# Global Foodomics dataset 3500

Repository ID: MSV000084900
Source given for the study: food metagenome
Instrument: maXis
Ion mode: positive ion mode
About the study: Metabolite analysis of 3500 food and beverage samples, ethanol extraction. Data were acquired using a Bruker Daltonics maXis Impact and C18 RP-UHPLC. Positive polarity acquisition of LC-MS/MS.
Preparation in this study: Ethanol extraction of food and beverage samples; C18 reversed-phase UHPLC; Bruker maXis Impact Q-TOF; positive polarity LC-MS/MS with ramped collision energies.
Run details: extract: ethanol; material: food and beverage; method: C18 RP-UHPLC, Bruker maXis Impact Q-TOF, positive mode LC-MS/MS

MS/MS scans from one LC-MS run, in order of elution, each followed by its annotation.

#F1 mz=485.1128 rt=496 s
* 223.0630 -> 3
* 225.0581 -> 5 <C11H13O3S+>
* 226.0420 -> 3
* 227.0392 -> 2
* 299.0599 -> 3
* 300.0649 -> 3
* 301.0588 -> 4
* 302.0623 -> 3
* 485.1134 -> 100 <C23H21F3N2NaO3S+ precursor>
ID: Ion formula C23H21F3N2NaO3S+; adduct and structure open. This ion alone may not settle the call. (p = 0.90)

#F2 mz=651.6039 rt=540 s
* 88.0762 -> 5 <C4H10NO+>
* 184.0718 -> 26 <C9H12O4+•>
* 326.3063 -> 100 <C20H40NO2+>
* 327.3094 -> 16
* 348.2850 -> 7
ID: Ion formula C40H79N2O4+; adduct and structure open. (p = 0.93)

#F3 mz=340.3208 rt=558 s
* 88.0760 -> 100 <C4H10NO+>
* 95.0864 -> 5 <C7H11+>
* 340.3197 -> 93 <C21H42NO2+ precursor>
ID: Ion formula C21H42NO2+; adduct and structure open. (p = 0.99)

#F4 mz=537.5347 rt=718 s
* 281.2947 -> 13 <C18H37N2+>
* 282.2783 -> 100 <C18H36NO+>
* 283.2823 -> 15
* 299.3063 -> 22 <C18H39N2O+>
* 300.3079 -> 5
* 537.5331 -> 4 <C34H69N2O2+ precursor>
ID: Ion C34H69N2O2+, likely [M+H]+ of C34H68N2O2; structure open. (p = 0.98).
Candidates for C34H68N2O2 [M+H]+, with the chance of each: N-[2-(hexadecanoylamino)ethyl]hexadecanamide, CCCCCCCCCCCCCCCC(=O)NCCNC(=O)CCCCCCCCCCCCCCC, p=56% | not listed, p=44%
